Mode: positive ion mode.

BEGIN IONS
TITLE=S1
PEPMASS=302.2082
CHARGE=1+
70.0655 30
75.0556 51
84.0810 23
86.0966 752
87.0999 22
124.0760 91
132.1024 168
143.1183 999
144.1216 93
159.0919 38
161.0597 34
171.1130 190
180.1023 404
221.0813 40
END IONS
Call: Tentative composition C14H28N3O4+. Observed at 2.5 min.
Peak formulas, by exact mass: 75.0556: C2H7N2O+; 86.0966: C5H12N+; 124.0760: C7H10NO+; 132.1024: C6H14NO2+; 143.1183: C7H15N2O+; 171.1130: C8H15N2O2+

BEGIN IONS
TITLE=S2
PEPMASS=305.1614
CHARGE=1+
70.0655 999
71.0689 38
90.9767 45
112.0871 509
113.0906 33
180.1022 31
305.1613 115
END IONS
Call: Tentative composition C15H21N4O3+. Observed at 2.6 min.
Possible structures for C15H20N4O3 [M+H]+ (probability): COc1cc(C=CC(=O)NC2CCCN2C(=N)N)ccc1O (in silico) (0.13); something else (0.87)
Peak formulas, by exact mass: 70.0655: C4H8N+; 112.0871: C5H10N3+; 305.1613: C15H21N4O3+ (precursor)

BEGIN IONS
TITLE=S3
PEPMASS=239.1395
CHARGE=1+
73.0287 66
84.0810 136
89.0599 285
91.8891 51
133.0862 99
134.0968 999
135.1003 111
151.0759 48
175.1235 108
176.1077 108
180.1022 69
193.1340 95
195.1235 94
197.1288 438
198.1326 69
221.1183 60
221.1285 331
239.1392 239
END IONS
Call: Ion formula C12H19N2O3+; adduct and structure open. Class: Carboxylic acids and derivatives. Observed at 2.2 min.
Peak formulas, by exact mass: 73.0287: C3H5O2+; 84.0810: C5H10N+; 134.0968: C9H12N+; 151.0759: C9H11O2+; 175.1235: C11H15N2+; 176.1077: C11H14NO+; 180.1022: C10H14NO2+; 193.1340: C11H17N2O+; 197.1288: C10H17N2O2+; 221.1285: C12H17N2O2+; 239.1392: C12H19N2O3+ (precursor)

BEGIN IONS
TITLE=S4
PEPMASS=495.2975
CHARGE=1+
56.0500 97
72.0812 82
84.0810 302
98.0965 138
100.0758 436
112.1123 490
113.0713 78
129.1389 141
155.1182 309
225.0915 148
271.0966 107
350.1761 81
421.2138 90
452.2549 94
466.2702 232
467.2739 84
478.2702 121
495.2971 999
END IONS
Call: Likely formula C28H38N4O4 ([M+H]+, ion C28H39N4O4+). Class: Macrolactams. Observed at 2.3 min.
Possible structures for C28H38N4O4 [M+H]+ (probability): O=C1CC2NCCCNCCCCN(CCCN1)C(=O)CCc1ccc(O)c(c1)Oc1ccc2cc1 (in silico) (0.17); O=C1CC2NCCCNCCCCN(CCCN1)C(=O)C(Cc1ccc(O)cc1)c1cc2ccc1O (in silico) (0.03); something else (0.80)
Peak formulas, by exact mass: 56.0500: C3H6N+; 72.0812: C4H10N+; 84.0810: C5H10N+; 98.0965: C6H12N+; 100.0758: C5H10NO+; 112.1123: C7H14N+; 113.0713: C5H9N2O+; 129.1389: C7H17N2+; 155.1182: C8H15N2O+; 225.0915: C15H13O2+; 271.0966: C16H15O4+; 350.1761: C22H24NO3+; 421.2138: C25H29N2O4+; 452.2549: C26H34N3O4+; 466.2702: C27H36N3O4+; 478.2702: C28H36N3O4+; 495.2971: C28H39N4O4+ (precursor)

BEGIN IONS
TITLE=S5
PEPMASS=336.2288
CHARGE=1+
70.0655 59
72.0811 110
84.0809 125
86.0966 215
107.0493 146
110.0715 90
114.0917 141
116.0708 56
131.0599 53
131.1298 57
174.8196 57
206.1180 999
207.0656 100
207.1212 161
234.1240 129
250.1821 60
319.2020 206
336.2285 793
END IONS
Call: Likely formula C18H29N3O3 ([M+H]+, ion C18H30N3O3+). Observed at 2.1 min.
Possible structures for C18H29N3O3 [M+H]+ (probability): CC(=O)NCCCCNCCCNC(=O)CCc1ccc(O)cc1 (in silico) (0.15); CC(=O)NCCCNCCCCNC(=O)CCc1ccc(O)cc1 (in silico) (0.03); something else (0.82)
Peak formulas, by exact mass: 70.0655: C4H8N+; 72.0811: C4H10N+; 84.0809: C5H10N+; 86.0966: C5H12N+; 107.0493: C7H7O+; 110.0715: C5H8N3+; 114.0917: C6H12NO+; 116.0708: C5H10NO2+; 131.0599: C8H7N2+; 206.1180: C12H16NO2+; 234.1240: C12H16N3O2+; 319.2020: C18H27N2O3+; 336.2285: C18H30N3O3+ (precursor)

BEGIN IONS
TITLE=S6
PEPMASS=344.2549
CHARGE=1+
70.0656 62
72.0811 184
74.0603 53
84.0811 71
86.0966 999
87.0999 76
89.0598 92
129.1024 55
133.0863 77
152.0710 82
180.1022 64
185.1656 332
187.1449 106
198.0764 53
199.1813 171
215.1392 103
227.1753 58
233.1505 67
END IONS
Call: Likely formula C17H33N3O4 ([M+H]+, ion C17H34N3O4+). Observed at 2.6 min.
Possible structures for C17H33N3O4 [M+H]+ (probability): Leu-Ile-Val, CCC(C)C(NC(=O)C(N)CC(C)C)C(=O)NC(C(=O)O)C(C)C (0.06); Leu-Val-Ile, CCC(C)C(NC(=O)C(NC(=O)C(N)CC(C)C)C(C)C)C(=O)O (0.04); Leu-Leu-Val, CC(C)CC(N)C(=O)NC(CC(C)C)C(=O)NC(C(=O)O)C(C)C (0.04); Ile-Leu-Val, CCC(C)C(N)C(=O)NC(CC(C)C)C(=O)NC(C(=O)O)C(C)C (0.03); Ile-Ile-Val, CCC(C)C(N)C(=O)NC(C(=O)NC(C(=O)O)C(C)C)C(C)CC (0.03); something else (0.80)
Peak formulas, by exact mass: 70.0656: C4H8N+; 72.0811: C4H10N+; 74.0603: C3H8NO+; 84.0811: C5H10N+; 86.0966: C5H12N+; 129.1024: C6H13N2O+; 152.0710: C8H10NO2+; 180.1022: C10H14NO2+; 185.1656: C10H21N2O+; 187.1449: C9H19N2O2+; 199.1813: C11H23N2O+; 215.1392: C10H19N2O3+; 227.1753: C12H23N2O2+; 233.1505: C10H21N2O4+

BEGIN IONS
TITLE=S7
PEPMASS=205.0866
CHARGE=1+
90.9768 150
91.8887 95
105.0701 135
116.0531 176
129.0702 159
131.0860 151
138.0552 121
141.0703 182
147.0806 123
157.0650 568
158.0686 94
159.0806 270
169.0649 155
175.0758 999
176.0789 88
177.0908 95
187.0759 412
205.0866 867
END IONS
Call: Ion formula C12H13O3+; adduct and structure open. Observed at 2.8 min.
Peak formulas, by exact mass: 105.0701: C8H9+; 129.0702: C10H9+; 131.0860: C10H11+; 141.0703: C11H9+; 147.0806: C10H11O+; 157.0650: C11H9O+; 159.0806: C11H11O+; 169.0649: C12H9O+; 175.0758: C11H11O2+; 177.0908: C11H13O2+; 187.0759: C12H11O2+; 205.0866: C12H13O3+ (precursor)

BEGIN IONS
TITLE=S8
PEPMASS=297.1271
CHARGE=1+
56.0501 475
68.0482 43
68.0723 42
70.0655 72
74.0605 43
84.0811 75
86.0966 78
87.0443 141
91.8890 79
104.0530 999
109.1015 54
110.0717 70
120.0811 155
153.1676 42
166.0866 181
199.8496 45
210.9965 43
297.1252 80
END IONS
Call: [M+H]+ of C14H20N2O3S. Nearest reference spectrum H-Met-Phe-OH, C(CSC)C(N)C(=O)NC(Cc1ccccc1)C(=O)O; the fit is partial, so an isomer is as likely. Compound class: Organic acids and derivatives > Carboxylic acids and derivatives. Observed at 2.4 min.
Peak formulas, by exact mass: 56.0501: C3H6N+; 70.0655: C4H8N+; 74.0605: C3H8NO+; 84.0811: C5H10N+; 86.0966: C5H12N+; 104.0530: C4H10NS+; 120.0811: C8H10N+; 166.0866: C9H12NO2+; 297.1252: C14H21N2O3S+ (precursor)

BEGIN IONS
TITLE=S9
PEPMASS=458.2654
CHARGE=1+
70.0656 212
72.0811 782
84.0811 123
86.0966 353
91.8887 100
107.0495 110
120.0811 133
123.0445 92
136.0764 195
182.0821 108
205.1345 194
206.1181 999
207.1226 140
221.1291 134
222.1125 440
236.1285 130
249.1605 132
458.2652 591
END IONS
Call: Likely formula C25H35N3O5 ([M+H]+, ion C25H36N3O5+). Observed at 2.5 min.
Possible structures for C25H35N3O5 [M+H]+ (probability): NCCCCN(CCCNC(=O)CCc1ccc(O)cc1)C(=O)CCc1ccc(O)c(O)c1 (in silico) (0.10); NCCCCN(CCCNC(=O)CCc1ccc(O)c(O)c1)C(=O)CCc1ccc(O)cc1 (in silico) (0.06); something else (0.84)
Peak formulas, by exact mass: 70.0656: C4H8N+; 72.0811: C4H10N+; 84.0811: C5H10N+; 86.0966: C5H12N+; 107.0495: C7H7O+; 120.0811: C8H10N+; 123.0445: C7H7O2+; 136.0764: C8H10NO+; 182.0821: C9H12NO3+; 205.1345: C12H17N2O+; 206.1181: C12H16NO2+; 221.1291: C12H17N2O2+; 222.1125: C12H16NO3+; 236.1285: C13H18NO3+; 249.1605: C14H21N2O2+; 458.2652: C25H36N3O5+ (precursor)

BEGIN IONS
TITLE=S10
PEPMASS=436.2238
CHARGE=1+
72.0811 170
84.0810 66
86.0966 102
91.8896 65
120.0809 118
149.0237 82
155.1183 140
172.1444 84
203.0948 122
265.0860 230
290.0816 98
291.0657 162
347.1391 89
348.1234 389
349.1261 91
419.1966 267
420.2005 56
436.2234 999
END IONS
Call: Likely formula C25H29N3O4 ([M+H]+, ion C25H30N3O4+). Observed at 2.6 min.
Possible structures for C25H29N3O4 [M+H]+ (probability): Cadabicine, O=C1C=Cc2ccc(O)c(c2)Oc2ccc(cc2)C=CC(=O)NCCCNCCCCN1 (0.19); O=C1C=Cc2ccc(cc2)Oc2cc(ccc2O)C=CC(=O)NCCCNCCCCN1 (in silico) (0.06); something else (0.75)
Peak formulas, by exact mass: 72.0811: C4H10N+; 84.0810: C5H10N+; 86.0966: C5H12N+; 120.0809: C8H10N+; 149.0237: C8H5O3+; 155.1183: C8H15N2O+; 172.1444: C8H18N3O+; 203.0948: C12H13NO2+•; 265.0860: C17H13O3+; 290.0816: C18H12NO3+; 291.0657: C18H11O4+; 347.1391: C21H19N2O3+; 348.1234: C21H18NO4+; 419.1966: C25H27N2O4+; 436.2234: C25H30N3O4+ (precursor)

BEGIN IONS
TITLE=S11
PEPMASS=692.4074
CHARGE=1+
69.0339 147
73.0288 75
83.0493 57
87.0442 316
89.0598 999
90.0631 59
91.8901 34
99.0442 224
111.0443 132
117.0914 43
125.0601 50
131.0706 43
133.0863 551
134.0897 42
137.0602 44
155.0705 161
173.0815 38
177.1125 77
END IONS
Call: Likely formula C30H58O16 ([M+NH4]+, ion C30H62NO16+). Observed at 2.8 min.
Peak formulas, by exact mass: 69.0339: C4H5O+; 73.0288: C3H5O2+; 83.0493: C5H7O+; 87.0442: C4H7O2+; 89.0598: C4H9O2+; 99.0442: C5H7O2+; 111.0443: C6H7O2+; 117.0914: C6H13O2+; 125.0601: C7H9O2+; 131.0706: C6H11O3+; 133.0863: C6H13O3+; 137.0602: C8H9O2+; 155.0705: C8H11O3+; 177.1125: C8H17O4+

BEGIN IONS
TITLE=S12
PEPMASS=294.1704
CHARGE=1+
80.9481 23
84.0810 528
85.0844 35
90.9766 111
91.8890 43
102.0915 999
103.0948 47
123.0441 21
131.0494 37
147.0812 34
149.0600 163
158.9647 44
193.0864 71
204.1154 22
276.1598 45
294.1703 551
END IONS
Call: Ion formula C16H24NO4+; adduct and structure open. Observed at 2.8 min.
Peak formulas, by exact mass: 84.0810: C5H10N+; 102.0915: C5H12NO+; 149.0600: C9H9O2+; 193.0864: C11H13O3+; 276.1598: C16H22NO3+; 294.1703: C16H24NO4+ (precursor)

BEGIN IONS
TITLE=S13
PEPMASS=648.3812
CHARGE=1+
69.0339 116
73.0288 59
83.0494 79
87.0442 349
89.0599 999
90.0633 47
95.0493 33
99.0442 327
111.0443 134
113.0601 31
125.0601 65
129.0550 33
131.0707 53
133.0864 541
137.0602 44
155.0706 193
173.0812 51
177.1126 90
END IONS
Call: Likely formula C28H54O15 ([M+NH4]+, ion C28H58NO15+). Observed at 2.7 min.
Possible structures for C28H54O15 [M+NH4]+ (probability): OCCOCCOCCOCCOCCOCCOC1COC2C(OCCOCCOCCOCCOCCO)COC12 (in silico) (0.14); something else (0.86)
Peak formulas, by exact mass: 69.0339: C4H5O+; 73.0288: C3H5O2+; 83.0494: C5H7O+; 87.0442: C4H7O2+; 89.0599: C4H9O2+; 99.0442: C5H7O2+; 111.0443: C6H7O2+; 125.0601: C7H9O2+; 131.0707: C6H11O3+; 133.0864: C6H13O3+; 137.0602: C8H9O2+; 155.0706: C8H11O3+; 173.0812: C8H13O4+; 177.1126: C8H17O4+

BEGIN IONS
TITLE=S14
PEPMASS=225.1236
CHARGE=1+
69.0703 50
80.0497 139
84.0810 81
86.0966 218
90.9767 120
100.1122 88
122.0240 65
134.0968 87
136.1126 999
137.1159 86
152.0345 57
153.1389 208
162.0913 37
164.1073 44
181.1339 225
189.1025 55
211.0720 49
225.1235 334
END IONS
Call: Likely formula C11H16N2O3 ([M+H]+, ion C11H17N2O3+). Observed at 2.2 min.
Possible structures for C11H16N2O3 [M+H]+ (probability): NCCCCCn1c(C=O)ccc1C(=O)O (in silico) (0.12); something else (0.88)
Peak formulas, by exact mass: 69.0703: C5H9+; 80.0497: C5H6N+; 84.0810: C5H10N+; 86.0966: C5H12N+; 100.1122: C6H14N+; 122.0240: C6H4NO2+; 134.0968: C9H12N+; 136.1126: C9H14N+; 152.0345: C7H6NO3+; 153.1389: C9H17N2+; 164.1073: C10H14NO+; 181.1339: C10H17N2O+; 189.1025: C11H13N2O+; 225.1235: C11H17N2O3+ (precursor)

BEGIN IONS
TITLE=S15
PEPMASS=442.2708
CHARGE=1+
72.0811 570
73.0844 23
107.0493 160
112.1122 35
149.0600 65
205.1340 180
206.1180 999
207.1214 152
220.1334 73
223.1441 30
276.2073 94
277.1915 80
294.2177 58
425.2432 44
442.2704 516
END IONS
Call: Likely formula C25H35N3O4 ([M+H]+, ion C25H36N3O4+). Observed at 2.6 min.
Possible structures for C25H35N3O4 [M+H]+ (probability): NCCCCN(CCCNC(=O)CCc1ccc(O)cc1)C(=O)CCc1ccc(O)cc1 (in silico) (0.17); O=C(CCc1ccc(O)cc1)NCCCCNCCCNC(=O)CCc1ccc(O)cc1 (in silico) (0.03); something else (0.80)
Peak formulas, by exact mass: 72.0811: C4H10N+; 107.0493: C7H7O+; 149.0600: C9H9O2+; 205.1340: C12H17N2O+; 206.1180: C12H16NO2+; 220.1334: C13H18NO2+; 276.2073: C16H26N3O+; 277.1915: C16H25N2O2+; 294.2177: C16H28N3O2+; 425.2432: C25H33N2O4+; 442.2704: C25H36N3O4+ (precursor)

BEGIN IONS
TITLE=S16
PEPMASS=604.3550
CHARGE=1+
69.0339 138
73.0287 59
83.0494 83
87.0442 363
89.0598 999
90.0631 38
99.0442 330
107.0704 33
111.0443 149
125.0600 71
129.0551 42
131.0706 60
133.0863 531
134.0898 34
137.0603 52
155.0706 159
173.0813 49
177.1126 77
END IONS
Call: Likely formula C26H50O14 ([M+NH4]+, ion C26H54NO14+). Observed at 2.7 min.
Peak formulas, by exact mass: 69.0339: C4H5O+; 73.0287: C3H5O2+; 83.0494: C5H7O+; 87.0442: C4H7O2+; 89.0598: C4H9O2+; 99.0442: C5H7O2+; 111.0443: C6H7O2+; 125.0600: C7H9O2+; 129.0551: C6H9O3+; 131.0706: C6H11O3+; 133.0863: C6H13O3+; 137.0603: C8H9O2+; 155.0706: C8H11O3+; 173.0813: C8H13O4+; 177.1126: C8H17O4+

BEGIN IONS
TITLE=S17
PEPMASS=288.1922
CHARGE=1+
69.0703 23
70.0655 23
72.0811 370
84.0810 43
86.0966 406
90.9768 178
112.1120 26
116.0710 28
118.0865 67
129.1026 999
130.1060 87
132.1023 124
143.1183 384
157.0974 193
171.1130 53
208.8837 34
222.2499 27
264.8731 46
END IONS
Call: Likely formula C13H25N3O4 ([M+H]+, ion C13H26N3O4+). Class: Carboxylic acids and derivatives. Observed at 2.1 min.
Possible structures for C13H25N3O4 [M+H]+ (probability): Gly-Val-Leu, CC(C)CC(NC(=O)C(NC(=O)CN)C(C)C)C(=O)O (0.32); Gly-Val-Ile, CCC(C)C(NC(=O)C(NC(=O)CN)C(C)C)C(=O)O (0.07); something else (0.61)
Peak formulas, by exact mass: 72.0811: C4H10N+; 84.0810: C5H10N+; 86.0966: C5H12N+; 118.0865: C5H12NO2+; 129.1026: C6H13N2O+; 132.1023: C6H14NO2+; 143.1183: C7H15N2O+; 157.0974: C7H13N2O2+; 171.1130: C8H15N2O2+

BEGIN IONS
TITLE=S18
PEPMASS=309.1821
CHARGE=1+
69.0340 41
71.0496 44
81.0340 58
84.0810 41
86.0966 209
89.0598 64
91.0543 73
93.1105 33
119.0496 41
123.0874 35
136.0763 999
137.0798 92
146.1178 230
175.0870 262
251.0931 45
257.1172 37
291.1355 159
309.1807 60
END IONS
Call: Likely formula C16H24N2O4 ([M+H]+, ion C16H25N2O4+). Class: Carboxylic acids and derivatives. Observed at 2.7 min.
Possible structures for C16H24N2O4 [M+H]+ (probability): COC(=O)C(CC(C)C)NC(=O)C(N)Cc1ccc(O)cc1 (in silico) (0.21); something else (0.79)
Peak formulas, by exact mass: 69.0340: C4H5O+; 71.0496: C4H7O+; 81.0340: C5H5O+; 84.0810: C5H10N+; 86.0966: C5H12N+; 91.0543: C7H7+; 119.0496: C8H7O+; 136.0763: C8H10NO+; 146.1178: C7H16NO2+; 175.0870: C10H11N2O+; 309.1807: C16H25N2O4+ (precursor)

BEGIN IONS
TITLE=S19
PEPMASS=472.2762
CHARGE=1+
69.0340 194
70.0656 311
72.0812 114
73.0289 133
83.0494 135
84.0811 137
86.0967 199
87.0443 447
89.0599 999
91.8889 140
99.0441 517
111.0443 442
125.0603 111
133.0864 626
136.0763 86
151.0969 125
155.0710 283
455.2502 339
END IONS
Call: Ion formula C20H42NO11+; adduct and structure open. Observed at 2.5 min.
Peak formulas, by exact mass: 69.0340: C4H5O+; 73.0289: C3H5O2+; 83.0494: C5H7O+; 87.0443: C4H7O2+; 89.0599: C4H9O2+; 99.0441: C5H7O2+; 111.0443: C6H7O2+; 125.0603: C7H9O2+; 133.0864: C6H13O3+; 151.0969: C6H15O4+; 155.0710: C8H11O3+; 455.2502: C20H39O11+

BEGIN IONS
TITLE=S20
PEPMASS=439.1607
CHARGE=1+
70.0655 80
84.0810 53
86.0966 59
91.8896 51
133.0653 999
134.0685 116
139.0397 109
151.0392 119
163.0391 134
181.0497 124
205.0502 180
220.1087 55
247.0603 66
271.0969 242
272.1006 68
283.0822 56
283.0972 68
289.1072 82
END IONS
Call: Likely formula C21H26O10 ([M+H]+, ion C21H27O10+). Observed at 2.5 min.
Possible structures for C21H26O10 [M+H]+ (probability): OCC1OC(c2c(O)cc(O)c(CC(O)Cc3cccc(O)c3)c2O)C(O)C(O)C1O (in silico) (0.15); something else (0.85)
Peak formulas, by exact mass: 133.0653: C9H9O+; 139.0397: C7H7O3+; 151.0392: C8H7O3+; 163.0391: C9H7O3+; 181.0497: C9H9O4+; 205.0502: C11H9O4+; 247.0603: C13H11O5+; 271.0969: C16H15O4+; 283.0822: C13H15O7+; 289.1072: C16H17O5+

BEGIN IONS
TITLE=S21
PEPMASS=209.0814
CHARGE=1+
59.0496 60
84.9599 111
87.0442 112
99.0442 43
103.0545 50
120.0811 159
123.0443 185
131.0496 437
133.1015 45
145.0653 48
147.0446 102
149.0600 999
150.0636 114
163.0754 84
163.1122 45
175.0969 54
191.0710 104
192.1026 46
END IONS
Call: Formula only (level 4): ion C11H13O4+; adduct uncertain. Observed at 2.4 min.
Peak formulas, by exact mass: 59.0496: C3H7O+; 87.0442: C4H7O2+; 99.0442: C5H7O2+; 103.0545: C8H7+; 123.0443: C7H7O2+; 131.0496: C9H7O+; 145.0653: C10H9O+; 147.0446: C9H7O2+; 149.0600: C9H9O2+; 163.0754: C10H11O2+; 191.0710: C11H11O3+

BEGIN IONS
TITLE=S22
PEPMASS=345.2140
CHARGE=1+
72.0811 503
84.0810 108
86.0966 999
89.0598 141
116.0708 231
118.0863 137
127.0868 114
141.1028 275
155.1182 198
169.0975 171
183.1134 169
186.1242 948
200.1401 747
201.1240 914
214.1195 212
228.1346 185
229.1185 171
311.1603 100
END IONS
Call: Likely formula C15H28N4O5 ([M+H]+, ion C15H29N4O5+). Observed at 2.1 min.
Peak formulas, by exact mass: 72.0811: C4H10N+; 84.0810: C5H10N+; 86.0966: C5H12N+; 89.0598: C4H9O2+; 116.0708: C5H10NO2+; 118.0863: C5H12NO2+; 127.0868: C6H11N2O+; 141.1028: C7H13N2O+; 155.1182: C8H15N2O+; 169.0975: C8H13N2O2+; 183.1134: C9H15N2O2+; 186.1242: C8H16N3O2+; 200.1401: C9H18N3O2+; 201.1240: C9H17N2O3+; 214.1195: C9H16N3O3+; 228.1346: C10H18N3O3+; 229.1185: C10H17N2O4+

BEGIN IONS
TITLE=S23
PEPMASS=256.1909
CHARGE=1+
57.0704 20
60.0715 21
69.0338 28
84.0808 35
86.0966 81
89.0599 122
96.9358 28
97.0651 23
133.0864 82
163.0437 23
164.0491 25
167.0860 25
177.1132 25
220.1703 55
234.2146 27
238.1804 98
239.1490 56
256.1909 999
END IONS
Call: Tentative composition C14H26NO3+. Observed at 2.1 min.
Peak formulas, by exact mass: 57.0704: C4H9+; 69.0338: C4H5O+; 84.0808: C5H10N+; 86.0966: C5H12N+; 97.0651: C6H9O+; 220.1703: C14H22NO+; 238.1804: C14H24NO2+; 256.1909: C14H26NO3+ (precursor)

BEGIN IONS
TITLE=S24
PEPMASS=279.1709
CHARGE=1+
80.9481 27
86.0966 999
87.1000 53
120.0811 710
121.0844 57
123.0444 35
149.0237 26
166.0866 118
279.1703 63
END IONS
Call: Level 2: H-Leu-Phe-OH | C15H22N2O3 | [M+H]+ | CC(C)CC(N)C(=O)NC(Cc1ccccc1)C(=O)O Stereochemistry is not determined. (Carboxylic acids and derivatives). Observed at 2.6 min.
Peak formulas, by exact mass: 86.0966: C5H12N+; 120.0811: C8H10N+; 149.0237: C8H5O3+; 166.0866: C9H12NO2+; 279.1703: C15H23N2O3+ (precursor)

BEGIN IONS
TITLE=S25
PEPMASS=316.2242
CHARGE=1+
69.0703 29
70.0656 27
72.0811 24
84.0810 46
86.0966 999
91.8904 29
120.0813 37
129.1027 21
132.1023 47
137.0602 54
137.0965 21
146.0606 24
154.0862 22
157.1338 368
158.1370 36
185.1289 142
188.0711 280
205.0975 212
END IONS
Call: Likely formula C15H29N3O4 ([M+H]+, ion C15H30N3O4+). Observed at 2.6 min.
Possible structures for C15H29N3O4 [M+H]+ (probability): Leu-Ala-Leu, CC(C)CC(N)C(=O)NC(C)C(=O)NC(CC(C)C)C(=O)O (0.13); Leu-Ala-Ile, CCC(C)C(NC(=O)C(C)NC(=O)C(N)CC(C)C)C(=O)O (0.04); Ile-Ala-Leu, CCC(C)C(N)C(=O)NC(C)C(=O)NC(CC(C)C)C(=O)O (0.04); Ile-Ala-Ile, CCC(C)C(N)C(=O)NC(C)C(=O)NC(C(=O)O)C(C)CC (0.03); something else (0.76)
Peak formulas, by exact mass: 84.0810: C5H10N+; 86.0966: C5H12N+; 132.1023: C6H14NO2+; 137.0602: C8H9O2+; 157.1338: C8H17N2O+; 185.1289: C9H17N2O2+

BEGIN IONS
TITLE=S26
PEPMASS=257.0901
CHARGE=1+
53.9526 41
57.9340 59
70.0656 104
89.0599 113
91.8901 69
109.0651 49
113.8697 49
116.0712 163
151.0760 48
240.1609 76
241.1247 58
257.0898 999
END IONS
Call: Ion formula C12H14N2NaO3+; adduct and structure open. This ion alone may not settle the call. Observed at 2.8 min.
Peak formulas, by exact mass: 70.0656: C4H8N+; 109.0651: C7H9O+; 116.0712: C5H10NO2+; 151.0760: C9H11O2+; 257.0898: C12H14N2NaO3+ (precursor)

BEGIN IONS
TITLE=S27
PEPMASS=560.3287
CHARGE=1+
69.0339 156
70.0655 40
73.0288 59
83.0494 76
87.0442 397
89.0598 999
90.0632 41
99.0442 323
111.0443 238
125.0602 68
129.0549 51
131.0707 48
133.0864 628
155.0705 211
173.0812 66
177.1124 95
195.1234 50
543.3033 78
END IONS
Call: Likely formula C24H46O13 ([M+NH4]+, ion C24H50NO13+). Observed at 2.6 min.
Peak formulas, by exact mass: 69.0339: C4H5O+; 73.0288: C3H5O2+; 83.0494: C5H7O+; 87.0442: C4H7O2+; 89.0598: C4H9O2+; 99.0442: C5H7O2+; 111.0443: C6H7O2+; 125.0602: C7H9O2+; 129.0549: C6H9O3+; 131.0707: C6H11O3+; 133.0864: C6H13O3+; 155.0705: C8H11O3+; 173.0812: C8H13O4+; 177.1124: C8H17O4+; 195.1234: C8H19O5+; 543.3033: C24H47O13+

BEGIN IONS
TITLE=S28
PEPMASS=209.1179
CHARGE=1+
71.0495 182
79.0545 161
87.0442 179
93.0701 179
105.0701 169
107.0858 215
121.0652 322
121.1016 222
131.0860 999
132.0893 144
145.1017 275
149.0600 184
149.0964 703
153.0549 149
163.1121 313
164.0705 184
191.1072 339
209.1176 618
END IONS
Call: Ion formula C12H17O3+; adduct and structure open. Observed at 2.5 min.
Peak formulas, by exact mass: 71.0495: C4H7O+; 79.0545: C6H7+; 87.0442: C4H7O2+; 93.0701: C7H9+; 105.0701: C8H9+; 107.0858: C8H11+; 121.0652: C8H9O+; 121.1016: C9H13+; 131.0860: C10H11+; 145.1017: C11H13+; 149.0600: C9H9O2+; 149.0964: C10H13O+; 153.0549: C8H9O3+; 163.1121: C11H15O+; 191.1072: C12H15O2+; 209.1176: C12H17O3+ (precursor)

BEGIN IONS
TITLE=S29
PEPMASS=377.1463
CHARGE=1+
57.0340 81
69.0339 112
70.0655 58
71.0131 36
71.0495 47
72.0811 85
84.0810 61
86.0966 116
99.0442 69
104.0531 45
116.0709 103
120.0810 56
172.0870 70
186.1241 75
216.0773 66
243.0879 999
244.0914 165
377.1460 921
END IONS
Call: Formula C17H20N4O6, ion [M+H]+. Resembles Riboflavin (Cc1cc2nc3c(=O)[nH]c(=O)nc-3n(CC(O)C(O)C(O)CO)c2cc1C) but not peak for peak; possibly an isomer. Observed at 2.4 min.
Peak formulas, by exact mass: 57.0340: C3H5O+; 69.0339: C4H5O+; 71.0495: C4H7O+; 99.0442: C5H7O2+; 172.0870: C10H10N3+; 216.0773: C11H10N3O2+; 243.0879: C12H11N4O2+; 377.1460: C17H21N4O6+ (precursor)

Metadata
Species: Homo sapiens
MS platform: Q Exactive
Preparation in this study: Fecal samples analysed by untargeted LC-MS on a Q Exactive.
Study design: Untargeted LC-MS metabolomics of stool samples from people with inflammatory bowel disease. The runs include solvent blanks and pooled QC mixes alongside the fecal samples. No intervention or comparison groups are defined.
Clinical group: inflammatory bowel disease
Material: feces
Project: IBD Stool Samples Metabolomics
